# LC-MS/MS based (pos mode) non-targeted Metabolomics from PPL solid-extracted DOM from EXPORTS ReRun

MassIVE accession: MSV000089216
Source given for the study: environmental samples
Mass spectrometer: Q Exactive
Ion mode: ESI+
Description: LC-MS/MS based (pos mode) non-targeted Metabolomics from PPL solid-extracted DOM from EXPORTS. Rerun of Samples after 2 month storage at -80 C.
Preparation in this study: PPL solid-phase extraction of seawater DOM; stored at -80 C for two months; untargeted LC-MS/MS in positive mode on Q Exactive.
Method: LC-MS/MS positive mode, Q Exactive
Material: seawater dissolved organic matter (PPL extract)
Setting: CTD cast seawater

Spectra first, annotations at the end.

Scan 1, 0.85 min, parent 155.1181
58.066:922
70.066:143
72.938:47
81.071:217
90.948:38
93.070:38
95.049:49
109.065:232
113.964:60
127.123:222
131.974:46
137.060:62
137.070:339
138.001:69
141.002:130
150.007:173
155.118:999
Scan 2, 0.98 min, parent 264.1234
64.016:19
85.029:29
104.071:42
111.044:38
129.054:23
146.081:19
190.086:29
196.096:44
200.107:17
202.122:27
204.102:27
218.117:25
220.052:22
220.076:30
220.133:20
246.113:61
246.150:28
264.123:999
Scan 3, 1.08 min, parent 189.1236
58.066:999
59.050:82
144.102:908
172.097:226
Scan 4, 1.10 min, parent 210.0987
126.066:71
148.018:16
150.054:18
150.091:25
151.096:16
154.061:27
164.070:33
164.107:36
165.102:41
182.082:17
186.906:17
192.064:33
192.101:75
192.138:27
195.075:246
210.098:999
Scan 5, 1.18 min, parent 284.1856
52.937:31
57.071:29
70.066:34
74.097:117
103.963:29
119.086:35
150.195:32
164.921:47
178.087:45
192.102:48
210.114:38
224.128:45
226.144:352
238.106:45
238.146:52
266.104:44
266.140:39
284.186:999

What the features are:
1 (155.1181): The ion is C8H15N2O+. Confidence 0.97.
Fragment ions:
155.118: C8H15N2O+ (precursor)
127.123: C7H15N2+ (CO lost)
109.065: C7H9O+ (CH6N2 lost)
95.049: C6H7O+ (C2H8N2 lost)
93.070: C7H9+ (CH6N2O lost)
81.071: C6H9+ (C2H6N2O lost)
70.066: C4H8N+ (C4H7NO lost)
58.066: C3H8N+ (C5H7NO lost)
2 (264.1234): The ion is C14H18NO4+. Confidence 0.98.
Fragment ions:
264.123: C14H18NO4+ (precursor)
246.113: C14H16NO3+ (H2O lost)
220.133: C13H18NO2+ (CO2 lost)
204.102: C12H14NO2+ (C2H4O2 lost)
202.122: C13H16NO+ (CH2O3 lost)
200.107: C13H14NO+ (CH2O2 + H2O lost)
190.086: C11H12NO2+ (C3H6O2 lost)
146.081: C6H12NO3+
129.054: C6H9O3+
111.044: C6H7O2+
104.071: C4H10NO2+
85.029: C4H5O2+
3 (189.1236): The ion is C8H17N2O3+. Likely class: Carboxylic acids and derivatives. Confidence 1.00.
Fragment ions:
172.097: C8H14NO3+ (NH3 lost)
144.102: C7H14NO2+ (CH3NO lost)
59.050: C3H7O+
58.066: C3H8N+
4 (210.0987): Likely formula C8H11N5O2 ([M+H]+, ion C8H12N5O2+). Likely class: Imidazopyrimidines.
Chance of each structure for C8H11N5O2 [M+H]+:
8-hydroxy-6-imino-1,3,9-trimethylpurin-2-one, Cn1c(=N)c2nc(O)n(C)c2n(C)c1=O (8%)
2-amino-6-methoxy-7,9-dimethylpurin-8-one, COc1nc(N)nc2c1n(C)c(=O)n2C (6%)
8-Aminocaffeine, Cn1c(=O)c2c(nc(N)n2C)n(C)c1=O (4%)
Cn1c(=O)c2c(nc(O)n2C)n(C)c1=N (in silico) (3%)
none of these (79%)
Fragment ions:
210.098: C8H12N5O2+ (precursor)
195.075: C7H9N5O2+•
192.064: C8H8N4O2+•
165.102: C7H11N5+•
164.070: C7H8N4O+•
154.061: C6H8N3O2+ (C2H4N2 lost)
150.091: C7H10N4+•
126.066: C5H8N3O+ (C3H4N2O lost)
5 (284.1856): The ion is C15H26NO4+. This ion alone may not settle the call. Confidence 0.96.
Fragment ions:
284.186: C15H26NO4+ (precursor)
226.144: C12H20NO3+ (C3H6O lost)
224.128: C12H18NO3+ (C3H8O lost)
119.086: C9H11+
74.097: C4H12N+
70.066: C4H8N+
57.071: C4H9+
